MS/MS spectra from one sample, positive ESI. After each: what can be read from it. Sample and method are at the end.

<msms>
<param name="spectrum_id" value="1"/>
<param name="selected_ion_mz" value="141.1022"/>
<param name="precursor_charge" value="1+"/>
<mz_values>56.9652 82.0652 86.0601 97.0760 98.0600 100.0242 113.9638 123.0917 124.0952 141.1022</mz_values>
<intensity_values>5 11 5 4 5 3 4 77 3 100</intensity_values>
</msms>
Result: C7H13N2O+; most likely C7H12N2O as [M+H]+. No structure assigned. Retention time: 0.4 min.
Peak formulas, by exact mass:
- 82.0652: C5H8N+ (loss of C2H5NO)
- 86.0601: C4H8NO+ (loss of C3H5N)
- 97.0760: C5H9N2+ (loss of C2H4O)
- 98.0600: C5H8NO+ (loss of C2H5N)
- 123.0917: C7H11N2+ (loss of H2O)
- 141.1022: C7H13N2O+ (precursor)

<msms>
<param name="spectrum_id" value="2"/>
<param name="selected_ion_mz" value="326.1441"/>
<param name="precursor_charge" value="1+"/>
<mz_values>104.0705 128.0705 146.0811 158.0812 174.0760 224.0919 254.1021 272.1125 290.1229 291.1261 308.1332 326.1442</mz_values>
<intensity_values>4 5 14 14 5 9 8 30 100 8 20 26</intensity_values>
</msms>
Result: C12H24NO9+; most likely C12H23NO9 as [M+H]+. No structure assigned. Retention time: 0.3 min.
Peak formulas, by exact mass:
- 104.0705: C4H10NO2+
- 128.0705: C6H10NO2+
- 146.0811: C6H12NO3+
- 158.0812: C7H12NO3+
- 174.0760: C7H12NO4+
- 224.0919: C11H14NO4+
- 254.1021: C12H16NO5+ (loss of H8O4)
- 272.1125: C12H18NO6+ (loss of 3 H2O)
- 290.1229: C12H20NO7+ (loss of 2 H2O)
- 308.1332: C12H22NO8+ (loss of H2O)
- 326.1442: C12H24NO9+ (precursor)

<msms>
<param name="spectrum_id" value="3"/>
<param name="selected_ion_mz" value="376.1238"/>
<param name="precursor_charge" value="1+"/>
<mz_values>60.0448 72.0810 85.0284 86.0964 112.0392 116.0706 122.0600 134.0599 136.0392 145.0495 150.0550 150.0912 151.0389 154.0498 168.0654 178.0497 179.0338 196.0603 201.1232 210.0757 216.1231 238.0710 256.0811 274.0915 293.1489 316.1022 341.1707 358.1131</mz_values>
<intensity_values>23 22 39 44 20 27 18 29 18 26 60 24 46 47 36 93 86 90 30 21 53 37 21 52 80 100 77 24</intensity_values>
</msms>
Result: Composition C15H22NO10+; not identified further. Retention time: 0.6 min.
Peak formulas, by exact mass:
- 60.0448: C2H6NO+
- 72.0810: C4H10N+
- 85.0284: C4H5O2+
- 86.0964: C5H12N+
- 112.0392: C5H6NO2+
- 116.0706: C5H10NO2+
- 122.0600: C7H8NO+
- 134.0599: C8H8NO+
- 136.0392: C7H6NO2+
- 145.0495: C6H9O4+
- 150.0550: C8H8NO2+
- 150.0912: C9H12NO+
- 151.0389: C8H7O3+
- 154.0498: C7H8NO3+
- 168.0654: C8H10NO3+
- 178.0497: C9H8NO3+
- 179.0338: C9H7O4+
- 196.0603: C9H10NO4+
- 210.0757: C10H12NO4+
- 216.1231: C10H18NO4+
- 238.0710: C11H12NO5+
- 256.0811: C11H14NO6+
- 274.0915: C11H16NO7+
- 316.1022: C13H18NO8+ (loss of C2H4O2)
- 358.1131: C15H20NO9+ (loss of H2O)

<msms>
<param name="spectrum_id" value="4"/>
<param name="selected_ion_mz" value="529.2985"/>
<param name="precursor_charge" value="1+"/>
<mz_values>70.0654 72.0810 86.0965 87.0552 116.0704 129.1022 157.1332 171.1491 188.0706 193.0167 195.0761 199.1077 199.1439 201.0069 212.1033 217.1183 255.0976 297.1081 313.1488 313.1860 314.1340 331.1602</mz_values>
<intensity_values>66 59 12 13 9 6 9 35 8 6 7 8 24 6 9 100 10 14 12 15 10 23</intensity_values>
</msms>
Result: C23H41N6O8+; most likely C23H40N6O8 as [M+H]+. No structure assigned. Likely class: Polypeptides. Retention time: 0.9 min.
Peak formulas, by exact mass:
- 70.0654: C4H8N+
- 72.0810: C4H10N+
- 86.0965: C5H12N+
- 87.0552: C3H7N2O+
- 116.0704: C5H10NO2+
- 129.1022: C6H13N2O+
- 157.1332: C8H17N2O+
- 171.1491: C9H19N2O+
- 188.0706: C11H10NO2+
- 195.0761: C9H11N2O3+
- 199.1077: C9H15N2O3+
- 199.1439: C10H19N2O2+
- 212.1033: C9H14N3O3+
- 217.1183: C9H17N2O4+
- 297.1081: C13H17N2O6+
- 314.1340: C13H20N3O6+
- 331.1602: C13H23N4O6+
Ranked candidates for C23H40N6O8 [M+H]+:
- CC(C)C(N)C(=O)NC(C(=O)NC(CC(N)=O)C(=O)N1CCCC1C(=O)NC(C(=O)O)C(C)O)C(C)C (in silico) 0.17
- other 0.83

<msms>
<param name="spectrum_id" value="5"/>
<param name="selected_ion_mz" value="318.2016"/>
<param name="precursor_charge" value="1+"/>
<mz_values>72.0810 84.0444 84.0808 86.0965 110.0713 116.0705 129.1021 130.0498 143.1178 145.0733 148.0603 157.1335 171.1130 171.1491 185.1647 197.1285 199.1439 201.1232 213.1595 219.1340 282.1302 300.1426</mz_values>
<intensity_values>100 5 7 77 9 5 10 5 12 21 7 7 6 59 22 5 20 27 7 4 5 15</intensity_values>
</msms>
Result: C14H28N3O5+; most likely C14H27N3O5 as [M+H]+. No structure assigned. Likely class: Polypeptides. Retention time: 0.5 min.
Peak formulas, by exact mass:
- 72.0810: C4H10N+
- 84.0444: C4H6NO+
- 84.0808: C5H10N+
- 86.0965: C5H12N+
- 110.0713: C5H8N3+
- 116.0705: C5H10NO2+
- 129.1021: C6H13N2O+
- 130.0498: C5H8NO3+
- 143.1178: C7H15N2O+
- 148.0603: C5H10NO4+
- 157.1335: C8H17N2O+
- 171.1130: C8H15N2O2+
- 171.1491: C9H19N2O+
- 185.1647: C10H21N2O+
- 197.1285: C10H17N2O2+
- 199.1439: C10H19N2O2+
- 201.1232: C9H17N2O3+
- 213.1595: C11H21N2O2+
- 219.1340: C9H19N2O4+ (loss of C5H9NO)

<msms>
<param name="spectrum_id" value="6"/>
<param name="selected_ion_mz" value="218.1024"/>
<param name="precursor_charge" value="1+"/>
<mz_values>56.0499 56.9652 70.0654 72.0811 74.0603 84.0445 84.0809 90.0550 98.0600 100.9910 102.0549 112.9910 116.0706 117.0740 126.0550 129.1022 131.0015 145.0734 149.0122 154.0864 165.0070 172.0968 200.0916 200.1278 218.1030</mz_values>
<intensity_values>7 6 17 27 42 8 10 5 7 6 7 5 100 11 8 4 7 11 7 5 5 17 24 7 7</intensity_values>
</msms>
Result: Level 3: related to the [M+H]+ ion of H-thr-pro-oh, CC(O)C(N)C(=O)N1CCCC1C(=O)O, with +O -HN (+0.9840 Da). That gives C9H15NO5 ([M+H]+). The link is tentative. Retention time: 0.3 min.
Peak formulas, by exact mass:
- 56.0499: C3H6N+
- 70.0654: C4H8N+
- 72.0811: C4H10N+
- 74.0603: C3H8NO+
- 84.0445: C4H6NO+
- 84.0809: C5H10N+
- 90.0550: C3H8NO2+
- 102.0549: C4H8NO2+
- 116.0706: C5H10NO2+
- 126.0550: C6H8NO2+ (loss of C3H8O3)
- 154.0864: C8H12NO2+ (loss of CH2O2 + H2O)
- 172.0968: C8H14NO3+ (loss of CH2O2)
- 200.0916: C9H14NO4+ (loss of H2O)
- 218.1030: C9H16NO5+ (precursor)

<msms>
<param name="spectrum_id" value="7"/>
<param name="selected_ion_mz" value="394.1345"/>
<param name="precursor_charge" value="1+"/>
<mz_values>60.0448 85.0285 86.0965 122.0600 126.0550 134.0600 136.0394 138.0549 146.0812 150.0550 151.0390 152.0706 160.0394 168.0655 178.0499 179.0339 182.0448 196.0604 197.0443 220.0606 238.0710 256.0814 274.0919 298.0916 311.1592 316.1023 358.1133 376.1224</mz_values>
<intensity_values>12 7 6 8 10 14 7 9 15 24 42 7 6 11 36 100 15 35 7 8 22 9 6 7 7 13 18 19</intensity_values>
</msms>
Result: Composition C15H24NO11+; not identified further. Retention time: 0.4 min.
Peak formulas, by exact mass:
- 60.0448: C2H6NO+
- 85.0285: C4H5O2+
- 86.0965: C5H12N+
- 122.0600: C7H8NO+
- 126.0550: C6H8NO2+
- 134.0600: C8H8NO+
- 136.0394: C7H6NO2+
- 138.0549: C7H8NO2+
- 146.0812: C6H12NO3+
- 150.0550: C8H8NO2+
- 151.0390: C8H7O3+
- 152.0706: C8H10NO2+
- 160.0394: C9H6NO2+
- 168.0655: C8H10NO3+
- 178.0499: C9H8NO3+
- 179.0339: C9H7O4+
- 182.0448: C8H8NO4+
- 196.0604: C9H10NO4+
- 197.0443: C9H9O5+
- 256.0814: C11H14NO6+
- 274.0919: C11H16NO7+
- 298.0916: C13H16NO7+ (loss of C2H8O4)
- 316.1023: C13H18NO8+ (loss of C2H6O3)
- 358.1133: C15H20NO9+ (loss of 2 H2O)
- 376.1224: C15H22NO10+ (loss of H2O)

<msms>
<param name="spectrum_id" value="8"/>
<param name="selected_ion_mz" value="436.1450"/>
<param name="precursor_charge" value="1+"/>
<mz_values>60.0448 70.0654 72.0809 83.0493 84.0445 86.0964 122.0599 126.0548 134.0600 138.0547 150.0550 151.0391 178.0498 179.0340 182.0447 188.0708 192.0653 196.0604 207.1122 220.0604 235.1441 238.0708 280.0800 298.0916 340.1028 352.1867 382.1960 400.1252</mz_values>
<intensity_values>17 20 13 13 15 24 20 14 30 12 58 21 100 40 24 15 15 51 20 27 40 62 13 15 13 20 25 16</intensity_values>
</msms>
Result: C17H26NO12+; most likely C17H25NO12 as [M+H]+. No structure assigned. Retention time: 0.9 min.
Peak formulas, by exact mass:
- 60.0448: C2H6NO+
- 70.0654: C4H8N+
- 72.0809: C4H10N+
- 83.0493: C5H7O+
- 84.0445: C4H6NO+
- 86.0964: C5H12N+
- 122.0599: C7H8NO+
- 126.0548: C6H8NO2+
- 134.0600: C8H8NO+
- 138.0547: C7H8NO2+
- 150.0550: C8H8NO2+
- 151.0391: C8H7O3+
- 178.0498: C9H8NO3+
- 179.0340: C9H7O4+
- 182.0447: C8H8NO4+
- 188.0708: C11H10NO2+
- 192.0653: C10H10NO3+
- 196.0604: C9H10NO4+
- 220.0604: C11H10NO4+
- 238.0708: C11H12NO5+
- 298.0916: C13H16NO7+
- 340.1028: C15H18NO8+ (loss of C2H8O4)
- 400.1252: C17H22NO10+ (loss of 2 H2O)
Ranked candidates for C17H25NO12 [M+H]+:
- CC(=O)NC1C(O)CC(O)(C(=O)O)OC1C(OC(C)=O)C(COC(C)=O)OC(C)=O 0.46
- CC(=O)NC1C(OC(C)=O)CC(O)(C(=O)O)OC1C(OC(C)=O)C(O)COC(C)=O 0.22
- CC(=O)NC1C(OC(C)=O)CC(O)(C(=O)O)OC1C(O)C(COC(C)=O)OC(C)=O 0.06
- other 0.26

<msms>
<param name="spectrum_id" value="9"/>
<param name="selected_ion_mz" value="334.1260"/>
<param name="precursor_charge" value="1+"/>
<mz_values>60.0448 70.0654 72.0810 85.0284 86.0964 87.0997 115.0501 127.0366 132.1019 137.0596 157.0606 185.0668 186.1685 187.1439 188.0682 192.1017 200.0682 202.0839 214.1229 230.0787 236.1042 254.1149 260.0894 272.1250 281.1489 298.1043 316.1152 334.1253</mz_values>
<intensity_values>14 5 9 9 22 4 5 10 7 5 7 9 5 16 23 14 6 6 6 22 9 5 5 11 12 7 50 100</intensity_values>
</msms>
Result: C15H21NNaO6+; most likely C15H21NO6 as [M+Na]+. No structure assigned. Retention time: 0.6 min.
Peak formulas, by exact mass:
- 60.0448: C2H6NO+
- 70.0654: C4H8N+
- 72.0810: C4H10N+
- 85.0284: C4H5O2+
- 86.0964: C5H12N+
- 127.0366: C4H8NaO3+
- 132.1019: C6H14NO2+
- 137.0596: C8H9O2+
- 188.0682: C9H11NNaO2+
- 192.1017: C11H14NO2+
- 200.0682: C10H11NNaO2+
- 202.0839: C10H13NNaO2+
- 214.1229: C14H16NO+
- 230.0787: C11H13NNaO3+
- 254.1149: C14H17NNaO2+ (loss of CH4O4)
- 260.0894: C12H15NNaO4+ (loss of C3H6O2)
- 272.1250: C14H19NNaO3+ (loss of CH2O3)
- 316.1152: C15H19NNaO5+ (loss of H2O)
- 334.1253: C15H21NNaO6+ (precursor)

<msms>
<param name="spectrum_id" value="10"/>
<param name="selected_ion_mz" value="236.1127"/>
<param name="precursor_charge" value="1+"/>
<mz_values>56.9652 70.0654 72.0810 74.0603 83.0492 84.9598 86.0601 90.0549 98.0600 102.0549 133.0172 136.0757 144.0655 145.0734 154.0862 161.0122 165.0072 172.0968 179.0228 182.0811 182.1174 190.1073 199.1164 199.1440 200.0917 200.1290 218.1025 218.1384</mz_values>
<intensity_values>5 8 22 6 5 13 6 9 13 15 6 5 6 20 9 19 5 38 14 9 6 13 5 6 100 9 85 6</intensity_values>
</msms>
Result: C9H18NO6+; most likely C9H17NO6 as [M+H]+. No structure assigned. Retention time: 0.3 min.
Peak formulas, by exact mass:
- 70.0654: C4H8N+
- 72.0810: C4H10N+
- 74.0603: C3H8NO+
- 83.0492: C5H7O+
- 86.0601: C4H8NO+
- 90.0549: C3H8NO2+
- 98.0600: C5H8NO+
- 102.0549: C4H8NO2+
- 136.0757: C8H10NO+
- 144.0655: C6H10NO3+ (loss of C3H8O3)
- 154.0862: C8H12NO2+ (loss of CH6O4)
- 172.0968: C8H14NO3+ (loss of CH2O2 + H2O)
- 182.0811: C9H12NO3+ (loss of 3 H2O)
- 190.1073: C8H16NO4+ (loss of CH2O2)
- 200.0917: C9H14NO4+ (loss of 2 H2O)
- 218.1025: C9H16NO5+ (loss of H2O)

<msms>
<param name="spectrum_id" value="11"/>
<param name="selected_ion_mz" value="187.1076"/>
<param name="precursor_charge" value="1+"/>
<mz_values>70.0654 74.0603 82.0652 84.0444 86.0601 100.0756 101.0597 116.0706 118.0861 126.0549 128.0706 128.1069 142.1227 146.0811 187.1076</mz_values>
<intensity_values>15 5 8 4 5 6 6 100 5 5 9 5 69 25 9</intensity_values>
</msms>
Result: C8H15N2O3+; most likely C8H14N2O3 as [M+H]+. No structure assigned. Likely class: Carboxylic acids and derivatives. Retention time: 0.4 min.
Peak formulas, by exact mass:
- 70.0654: C4H8N+
- 74.0603: C3H8NO+
- 82.0652: C5H8N+
- 84.0444: C4H6NO+
- 86.0601: C4H8NO+
- 100.0756: C5H10NO+ (loss of C3H5NO2)
- 101.0597: C5H9O2+ (loss of C3H6N2O)
- 116.0706: C5H10NO2+ (loss of C3H5NO)
- 118.0861: C5H12NO2+ (loss of C3H3NO)
- 126.0549: C6H8NO2+ (loss of C2H7NO)
- 128.0706: C6H10NO2+ (loss of C2H5NO)
- 128.1069: C7H14NO+ (loss of CHNO2)
- 146.0811: C6H12NO3+ (loss of C2H3N)
- 187.1076: C8H15N2O3+ (precursor)
Ranked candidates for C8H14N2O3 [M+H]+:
- Alanyl-proline, CC(N)C(=O)N1CCCC1C(=O)O 0.15
- 1-[2-(methylamino)acetyl]pyrrolidine-2-carboxylic acid, CNCC(=O)N1CCCC1C(=O)O 0.06
- other 0.79

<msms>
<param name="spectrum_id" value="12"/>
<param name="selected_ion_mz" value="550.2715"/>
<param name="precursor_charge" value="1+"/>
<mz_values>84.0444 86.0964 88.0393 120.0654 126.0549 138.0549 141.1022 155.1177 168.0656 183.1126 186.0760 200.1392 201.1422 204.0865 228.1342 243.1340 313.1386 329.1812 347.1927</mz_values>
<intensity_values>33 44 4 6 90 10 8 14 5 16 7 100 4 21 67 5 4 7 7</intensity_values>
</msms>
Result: C22H40N5O11+; most likely C22H39N5O11 as [M+H]+. No structure assigned. Retention time: 0.5 min.
Peak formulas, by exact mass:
- 84.0444: C4H6NO+
- 86.0964: C5H12N+
- 88.0393: C3H6NO2+
- 120.0654: C4H10NO3+
- 126.0549: C6H8NO2+
- 138.0549: C7H8NO2+
- 141.1022: C7H13N2O+
- 155.1177: C8H15N2O+
- 168.0656: C8H10NO3+
- 183.1126: C9H15N2O2+
- 186.0760: C8H12NO4+
- 200.1392: C9H18N3O2+
- 204.0865: C8H14NO5+
- 228.1342: C10H18N3O3+
- 243.1340: C11H19N2O4+
- 313.1386: C14H21N2O6+
- 347.1927: C14H27N4O6+
Ranked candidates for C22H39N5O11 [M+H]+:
- CCC(C)C(NC(=O)C(N)CC(=O)NC1OC(CO)C(O)C(O)C1NC(C)=O)C(=O)NC(C(=O)O)C(C)O (in silico) 0.08
- CCC(C)C(NC(=O)C(N)CC(N)=O)C(=O)NC(C(=O)O)C(C)OC1OC(CO)C(O)C(O)C1NC(C)=O (in silico) 0.03
- other 0.89

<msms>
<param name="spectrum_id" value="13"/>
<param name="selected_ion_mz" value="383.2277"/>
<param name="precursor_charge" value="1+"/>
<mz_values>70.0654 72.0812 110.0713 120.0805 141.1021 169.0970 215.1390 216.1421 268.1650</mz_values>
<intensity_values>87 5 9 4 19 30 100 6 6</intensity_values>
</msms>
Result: C18H31N4O5+; most likely C18H30N4O5 as [M+H]+. No structure assigned. Likely class: Polypeptides. Retention time: 1.5 min.
Peak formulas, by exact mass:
- 70.0654: C4H8N+
- 72.0812: C4H10N+
- 110.0713: C5H8N3+
- 120.0805: C8H10N+
- 141.1021: C7H13N2O+
- 169.0970: C8H13N2O2+
- 215.1390: C10H19N2O3+
- 268.1650: C13H22N3O3+
Ranked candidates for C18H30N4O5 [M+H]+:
- CC(NC(=O)C1CCCN1)C(=O)N1CCCC1C(=O)NC(C(=O)O)C(C)C (in silico) 0.21
- other 0.79

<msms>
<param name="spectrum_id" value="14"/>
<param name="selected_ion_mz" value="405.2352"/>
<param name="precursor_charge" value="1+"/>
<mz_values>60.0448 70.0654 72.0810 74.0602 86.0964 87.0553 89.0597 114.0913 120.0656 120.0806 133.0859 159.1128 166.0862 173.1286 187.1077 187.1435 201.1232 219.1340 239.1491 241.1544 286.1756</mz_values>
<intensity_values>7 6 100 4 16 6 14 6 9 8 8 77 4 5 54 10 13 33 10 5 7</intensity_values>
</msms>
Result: C17H33N4O7+; most likely C17H32N4O7 as [M+H]+. No structure assigned. Retention time: 0.6 min.
Peak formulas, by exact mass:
- 60.0448: C2H6NO+
- 70.0654: C4H8N+
- 72.0810: C4H10N+
- 74.0602: C3H8NO+
- 86.0964: C5H12N+
- 87.0553: C3H7N2O+
- 89.0597: C4H9O2+
- 114.0913: C6H12NO+
- 120.0656: C4H10NO3+
- 120.0806: C8H10N+
- 159.1128: C7H15N2O2+
- 166.0862: C9H12NO2+
- 173.1286: C8H17N2O2+
- 187.1077: C8H15N2O3+
- 187.1435: C9H19N2O2+
- 201.1232: C9H17N2O3+
- 219.1340: C9H19N2O4+
- 241.1544: C12H21N2O3+
- 286.1756: C13H24N3O4+

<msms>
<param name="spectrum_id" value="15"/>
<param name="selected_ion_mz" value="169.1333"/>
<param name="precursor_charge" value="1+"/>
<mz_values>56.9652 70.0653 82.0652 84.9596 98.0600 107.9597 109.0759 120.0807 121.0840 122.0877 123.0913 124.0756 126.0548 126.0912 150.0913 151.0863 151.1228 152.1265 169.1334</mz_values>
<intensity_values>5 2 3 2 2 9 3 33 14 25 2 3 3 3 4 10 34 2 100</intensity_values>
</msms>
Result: Composition C9H17N2O+; not identified further. Retention time: 0.5 min.
Peak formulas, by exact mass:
- 70.0653: C4H8N+ (loss of C5H9NO)
- 82.0652: C5H8N+ (loss of C4H9NO)
- 98.0600: C5H8NO+ (loss of C4H9N)
- 109.0759: C6H9N2+ (loss of C3H8O)
- 120.0807: C8H10N+ (loss of CH7NO)
- 124.0756: C7H10NO+ (loss of C2H7N)
- 126.0912: C7H12NO+ (loss of C2H5N)
- 151.1228: C9H15N2+ (loss of H2O)
- 169.1334: C9H17N2O+ (precursor)

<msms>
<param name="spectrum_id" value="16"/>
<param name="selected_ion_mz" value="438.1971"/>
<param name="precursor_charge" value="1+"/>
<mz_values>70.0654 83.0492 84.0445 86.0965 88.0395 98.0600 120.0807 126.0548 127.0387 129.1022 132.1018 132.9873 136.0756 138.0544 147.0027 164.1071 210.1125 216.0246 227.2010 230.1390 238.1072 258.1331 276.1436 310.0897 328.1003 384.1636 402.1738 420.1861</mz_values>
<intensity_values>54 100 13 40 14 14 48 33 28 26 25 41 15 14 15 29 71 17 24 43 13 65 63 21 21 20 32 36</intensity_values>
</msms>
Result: Ion formula probably C18H32NO11+. Retention time: 0.7 min.
Peak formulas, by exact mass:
- 70.0654: C4H8N+
- 83.0492: C5H7O+
- 84.0445: C4H6NO+
- 86.0965: C5H12N+
- 88.0395: C3H6NO2+
- 98.0600: C5H8NO+
- 120.0807: C8H10N+
- 126.0548: C6H8NO2+
- 127.0387: C6H7O3+
- 132.1018: C6H14NO2+
- 136.0756: C8H10NO+
- 138.0544: C7H8NO2+
- 164.1071: C10H14NO+
- 210.1125: C11H16NO3+
- 227.2010: C14H27O2+
- 230.1390: C11H20NO4+
- 238.1072: C12H16NO4+
- 258.1331: C12H20NO5+
- 276.1436: C12H22NO6+
- 384.1636: C18H26NO8+ (loss of 3 H2O)
- 402.1738: C18H28NO9+ (loss of 2 H2O)
- 420.1861: C18H30NO10+ (loss of H2O)

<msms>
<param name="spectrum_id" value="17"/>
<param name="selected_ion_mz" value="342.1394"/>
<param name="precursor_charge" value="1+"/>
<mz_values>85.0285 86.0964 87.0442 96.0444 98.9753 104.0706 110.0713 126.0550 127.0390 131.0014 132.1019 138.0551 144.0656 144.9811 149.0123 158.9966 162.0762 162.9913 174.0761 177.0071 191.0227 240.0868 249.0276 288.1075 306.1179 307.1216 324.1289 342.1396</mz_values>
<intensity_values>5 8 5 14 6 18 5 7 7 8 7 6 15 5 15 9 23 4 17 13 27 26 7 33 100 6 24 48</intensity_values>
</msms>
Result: C12H24NO10+; most likely C12H23NO10 as [M+H]+. No structure assigned. Retention time: 0.3 min.
Peak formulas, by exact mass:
- 85.0285: C4H5O2+
- 86.0964: C5H12N+
- 87.0442: C4H7O2+
- 96.0444: C5H6NO+
- 104.0706: C4H10NO2+
- 126.0550: C6H8NO2+
- 127.0390: C6H7O3+
- 132.1019: C6H14NO2+
- 138.0551: C7H8NO2+
- 144.0656: C6H10NO3+
- 162.0762: C6H12NO4+
- 174.0761: C7H12NO4+
- 240.0868: C11H14NO5+
- 288.1075: C12H18NO7+ (loss of 3 H2O)
- 306.1179: C12H20NO8+ (loss of 2 H2O)
- 324.1289: C12H22NO9+ (loss of H2O)
- 342.1396: C12H24NO10+ (precursor)
Ranked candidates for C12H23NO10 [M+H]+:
- O=CC(O)C(O)C(O)C(O)CNC(C=O)C(O)C(O)C(O)CO (in silico) 0.07
- O=C(CNC1C(O)OC(CO)C(O)C1O)C(O)C(O)C(O)CO 0.06
- NC(C=O)C(O)C(OC1OC(CO)C(O)C(O)C1O)C(O)CO 0.04
- NC1C(OC(C(O)C=O)C(O)C(O)CO)OC(CO)C(O)C1O 0.04
- other 0.79

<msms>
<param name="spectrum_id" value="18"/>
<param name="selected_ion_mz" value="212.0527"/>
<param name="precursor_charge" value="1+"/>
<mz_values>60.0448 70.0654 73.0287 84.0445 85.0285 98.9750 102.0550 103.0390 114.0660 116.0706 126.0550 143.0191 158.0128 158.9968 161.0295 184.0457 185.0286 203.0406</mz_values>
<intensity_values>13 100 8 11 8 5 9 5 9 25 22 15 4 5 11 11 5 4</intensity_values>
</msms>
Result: Composition C7H11NNaO5+; not identified further. This ion alone may not settle the call. Retention time: 0.3 min.
Peak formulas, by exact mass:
- 60.0448: C2H6NO+
- 70.0654: C4H8N+
- 73.0287: C3H5O2+
- 84.0445: C4H6NO+
- 85.0285: C4H5O2+
- 102.0550: C4H8NO2+
- 103.0390: C4H7O3+
- 116.0706: C5H10NO2+ (loss of C2HNaO3)
- 126.0550: C6H8NO2+ (loss of CH3NaO3)

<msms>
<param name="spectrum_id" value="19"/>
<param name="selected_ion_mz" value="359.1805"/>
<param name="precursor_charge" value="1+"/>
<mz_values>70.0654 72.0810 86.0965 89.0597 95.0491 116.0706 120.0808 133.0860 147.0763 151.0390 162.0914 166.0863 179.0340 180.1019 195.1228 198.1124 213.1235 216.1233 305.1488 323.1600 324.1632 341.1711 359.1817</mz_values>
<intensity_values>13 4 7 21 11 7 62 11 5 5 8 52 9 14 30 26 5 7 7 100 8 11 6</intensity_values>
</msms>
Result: C16H27N2O7+; most likely C16H26N2O7 as [M+H]+. No structure assigned. Retention time: 0.4 min.
Peak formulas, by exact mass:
- 70.0654: C4H8N+
- 72.0810: C4H10N+
- 86.0965: C5H12N+
- 89.0597: C4H9O2+
- 95.0491: C6H7O+
- 116.0706: C5H10NO2+
- 120.0808: C8H10N+
- 147.0763: C5H11N2O3+
- 151.0390: C8H7O3+
- 162.0914: C10H12NO+
- 166.0863: C9H12NO2+
- 179.0340: C9H7O4+
- 180.1019: C10H14NO2+
- 195.1228: C8H19O5+
- 198.1124: C10H16NO3+
- 213.1235: C10H17N2O3+
- 216.1233: C10H18NO4+
- 305.1488: C16H21N2O4+ (loss of 3 H2O)
- 323.1600: C16H23N2O5+ (loss of 2 H2O)
- 341.1711: C16H25N2O6+ (loss of H2O)
- 359.1817: C16H27N2O7+ (precursor)

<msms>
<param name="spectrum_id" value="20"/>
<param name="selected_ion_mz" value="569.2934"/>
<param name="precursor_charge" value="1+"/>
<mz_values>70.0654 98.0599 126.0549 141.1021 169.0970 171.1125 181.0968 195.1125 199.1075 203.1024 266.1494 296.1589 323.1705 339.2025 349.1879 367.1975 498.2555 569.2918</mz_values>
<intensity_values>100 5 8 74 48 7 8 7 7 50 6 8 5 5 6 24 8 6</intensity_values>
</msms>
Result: C25H41N6O9+; most likely C25H40N6O9 as [M+H]+. No structure assigned. Likely class: Polypeptides. Retention time: 0.5 min.
Peak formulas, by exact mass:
- 70.0654: C4H8N+
- 98.0599: C5H8NO+
- 126.0549: C6H8NO2+
- 141.1021: C7H13N2O+
- 169.0970: C8H13N2O2+
- 171.1125: C8H15N2O2+
- 181.0968: C9H13N2O2+
- 195.1125: C10H15N2O2+
- 199.1075: C9H15N2O3+
- 203.1024: C8H15N2O4+
- 266.1494: C13H20N3O3+
- 498.2555: C22H36N5O8+ (loss of C3H5NO)
- 569.2918: C25H41N6O9+ (precursor)
Ranked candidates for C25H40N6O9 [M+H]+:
- CC(N)C(=O)N1CCCC1C(=O)N1CCCC1C(=O)NC(C(=O)N1CCCC1C(=O)NC(CO)C(=O)O)C(C)O (in silico) 0.17
- other 0.83

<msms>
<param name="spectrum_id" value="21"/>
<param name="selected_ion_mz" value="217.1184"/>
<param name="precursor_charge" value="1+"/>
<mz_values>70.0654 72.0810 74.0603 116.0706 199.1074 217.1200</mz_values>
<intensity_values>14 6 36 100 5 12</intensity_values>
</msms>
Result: Neutral formula C9H16N2O4 ([M+H]+); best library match H-thr-pro-oh, SMILES C1(C(=O)O)CCCN1C(=O)C(N)C(C)O. Compound class: Carboxylic acids and derivatives. Retention time: 0.4 min.
Peak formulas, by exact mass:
- 70.0654: C4H8N+ pyrrolinium (proline/pyrrolidine immonium)
- 72.0810: C4H10N+
- 74.0603: C3H8NO+
- 116.0706: C5H10NO2+ (piece *N1CCCC1C(=O)O)
- 199.1074: C9H15N2O3+ (loss of H2O)
- 217.1200: C9H17N2O4+ (precursor)

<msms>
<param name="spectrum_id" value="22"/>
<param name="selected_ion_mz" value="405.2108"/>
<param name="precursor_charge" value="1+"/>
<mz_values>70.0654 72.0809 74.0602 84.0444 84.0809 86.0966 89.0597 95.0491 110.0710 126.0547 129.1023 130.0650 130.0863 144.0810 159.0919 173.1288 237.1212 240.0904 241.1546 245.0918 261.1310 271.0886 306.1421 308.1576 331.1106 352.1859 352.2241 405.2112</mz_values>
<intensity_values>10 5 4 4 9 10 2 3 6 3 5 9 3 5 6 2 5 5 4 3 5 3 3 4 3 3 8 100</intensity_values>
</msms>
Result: C18H30N4NaO5+; most likely C18H30N4O5 as [M+Na]+. No structure assigned. Likely class: Polypeptides. This ion alone may not settle the call. Retention time: 1.5 min.
Peak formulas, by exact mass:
- 70.0654: C4H8N+
- 72.0809: C4H10N+
- 74.0602: C3H8NO+
- 84.0444: C4H6NO+
- 84.0809: C5H10N+
- 86.0966: C5H12N+
- 95.0491: C6H7O+
- 110.0710: C5H8N3+
- 126.0547: C6H8NO2+
- 129.1023: C6H13N2O+
- 130.0650: C9H8N+
- 130.0863: C6H12NO2+
- 144.0810: C10H10N+
- 159.0919: C10H11N2+
- 173.1288: C8H17N2O2+
- 237.1212: C10H18N2NaO3+
- 241.1546: C12H21N2O3+
- 261.1310: C11H18N4NaO2+
- 306.1421: C13H21N3NaO4+ (loss of C5H9NO)
- 308.1576: C13H23N3NaO4+ (loss of C5H7NO)
- 352.1859: C17H26N3O5+ (loss of CH4NNa)
- 352.2241: C18H30N3O4+ (loss of NNaO)
- 405.2112: C18H30N4NaO5+ (precursor)

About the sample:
Source: Homo sapiens
Mass spectrometer: Q Exactive
Study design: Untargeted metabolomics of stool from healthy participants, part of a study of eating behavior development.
Material: stool
Extract: ethanol-water (9:1)
Clinical group: healthy
Method: C18 RP-UHPLC, Q Exactive, positive mode
Dataset: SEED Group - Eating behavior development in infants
Keywords: Metabolomics
